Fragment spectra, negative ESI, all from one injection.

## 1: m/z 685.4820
78.9576=141 | 141.0842=42
152.9948=297 | 255.2329=43 = C16H31O2-
269.2489=710 = C17H33O2- | 279.2330=293 = C18H31O2-
405.2410=999 = C20H38O6P- | 415.2245=197 = C21H36O6P-
423.2526=354 = C20H40O7P- | 685.4826=807 = C38H70O8P- precursor
Identity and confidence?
Fragments are those of a phosphatidic acid. Mass fits PA 17:0_18:2, C38H71O8P, as [M-H]-. Observed at 15.7 min. CE 21.5.

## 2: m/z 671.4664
69.9925=69 | 69.9967=196
78.9576=224 | 152.9947=315
255.2329=850 = C16H31O2- | 279.2333=323 = C18H31O2-
391.2258=999 = C19H36O6P- | 409.2363=421 = C19H38O7P-
415.2248=202 = C21H36O6P- | 671.4651=762 = C37H68O8P- precursor
What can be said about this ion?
Fragments are those of a phosphatidic acid. Mass fits PA 16:0_18:2, C37H69O8P, as [M-H]-. Observed at 15.7 min. CE 21.5.

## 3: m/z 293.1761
69.0383=612 | 69.0425=210
71.0123=47 | 220.1456=96
221.1543=610 = C14H21O2- (C3H4O2 lost) | 236.0826=75
236.1053=999 = C13H16O4-• | 260.8767=76
261.8579=41 | 293.1762=518 = C17H25O4- precursor
What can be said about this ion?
Likely formula C17H26O4 ([M-H]-, ion C17H25O4-). Observed at 15.8 min. CE 21.5.

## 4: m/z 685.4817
78.9575=226 | 85.9876=45
152.9949=259 = C3H6O5P- | 269.2487=577 = C17H33O2-
279.2333=260 = C18H31O2- | 327.9867=44
405.2413=999 = C20H38O6P- | 415.2271=200
423.2514=408 = C20H40O7P- | 685.4812=786 = C38H70O8P- precursor
Identity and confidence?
PA 17:0_18:2, C38H71O8P, [M-H]-; phosphatidic acid by its class-specific fragments. Observed at 15.9 min. CE 21.5.

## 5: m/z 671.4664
70.9718=156 | 78.9575=184
152.9946=339 | 255.2053=38
255.2327=771 = C16H31O2- | 279.2326=340 = C18H31O2-
391.2257=999 = C19H36O6P- | 409.2362=365 = C19H38O7P-
415.2267=185 | 671.4657=663 = C37H68O8P- precursor
What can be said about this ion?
[M-H]- of PA 16:0_18:2, C37H69O8P (rule-based lipid annotation). Observed at 15.9 min. CE 21.5.

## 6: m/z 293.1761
71.0121=59 | 124.0894=36
136.1486=35 | 220.1469=106 = C14H20O2-•
221.1542=661 = C14H21O2- (C3H4O2 lost) | 221.8371=38
236.1050=999 = C13H16O4-• | 260.8777=154
293.1766=490 = C17H25O4- precursor
Annotation?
Ion formula C17H25O4-; adduct and structure open. Observed at 16.0 min. CE 21.5.

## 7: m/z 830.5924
255.2326=33 | 279.2332=111 = C18H31O2-
281.2487=785 = C18H33O2- | 283.2639=34
307.2644=96 = C20H35O2- | 506.3257=55 = C25H49NO7P-
770.5709=999 = C43H81NO8P- (C2H4O2 lost)
What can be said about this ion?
phosphatidylcholine; PC 18:1_18:1; C44H84NO8P; [M+HCOO]-. Observed at 16.0 min. CE 21.5.

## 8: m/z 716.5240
140.0103=22 | 255.2329=410 = C16H31O2-
269.2486=37 | 281.2486=999 = C18H33O2-
281.2813=24 | 452.2783=61 = C21H43NO7P-
716.5237=547 = C39H75NO8P- precursor
What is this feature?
Level 3: PE 16:0_18:1 | C39H76NO8P | [M-H]-. Observed at 16.1 min. CE 21.5.

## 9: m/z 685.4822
78.9575=179 | 152.9946=389
219.0931=91 | 269.2487=567 = C17H33O2-
279.2323=250 = C18H31O2- | 405.2408=999 = C20H38O6P-
415.2258=184 = C21H36O6P- | 423.2523=348 = C20H40O7P-
433.2342=59 | 685.4819=713 = C38H70O8P- precursor
Identity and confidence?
[M-H]- of PA 17:0_18:2, C38H71O8P (rule-based lipid annotation). Observed at 16.1 min. CE 21.5.

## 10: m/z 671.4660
70.9717=132 | 78.9576=178
152.9949=290 = C3H6O5P- | 255.2329=615 = C16H31O2-
279.2329=292 = C18H31O2- | 391.2258=999 = C19H36O6P-
409.2348=374 = C19H38O7P- | 415.2245=190 = C21H36O6P-
582.9321=27 | 671.4661=614 = C37H68O8P- precursor
What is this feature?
Fragments are those of a phosphatidic acid. Mass fits PA 16:0_18:2, C37H69O8P, as [M-H]-. Observed at 16.1 min. CE 21.5.

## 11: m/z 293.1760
71.0123=75 | 108.8857=36
127.1224=35 | 166.8909=38
220.1463=95 | 221.1544=700 = C14H21O2- (C3H4O2 lost)
230.2163=36 | 236.1052=999 = C13H16O4-•
260.8787=95 | 293.1765=526 = C17H25O4- precursor
Best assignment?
Likely formula C17H26O4 ([M-H]-, ion C17H25O4-). Observed at 16.2 min. CE 21.5.
Ranked candidates for C17H26O4 [M-H]-: CC(C)(C)C1=CC(O)(CCC(=O)O)C=C(C(C)(C)C)C1=O 37%; CCOC(=O)C1=CC(O)(C(C)(C)C)C(=O)C(C(C)(C)C)=C1 4%; (3,5-ditert-butyl-4-hydroxyphenyl) 3-hydroxypropanoate, CC(C)(C)c1cc(OC(=O)CCO)cc(C(C)(C)C)c1O 4%; other 55%

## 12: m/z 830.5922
279.2330=800 = C18H31O2- | 283.2644=244 = C18H35O2-
508.3409=62 = C25H51NO7P- | 770.5708=999 = C43H81NO8P- (C2H4O2 lost)
What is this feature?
Level 3: PC 18:0_18:2 | C44H84NO8P | [M+HCOO]-. Chain lengths come from the fragments; sn-positions and double-bond positions are open. Observed at 16.2 min. CE 21.5.

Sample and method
Organism or sample type: Solanum lycopersicum
MS platform: Thermo Q Exactive Plus Orbitrap
Preparation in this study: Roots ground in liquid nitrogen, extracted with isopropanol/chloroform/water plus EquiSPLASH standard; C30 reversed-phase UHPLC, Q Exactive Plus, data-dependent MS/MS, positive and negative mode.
Sample: treatment: control (no waterlogging); extract: isopropanol/chloroform/methanol lipid extraction; strain: Moneymaker; method: C30 reversed phase, negative mode; material: roots
Data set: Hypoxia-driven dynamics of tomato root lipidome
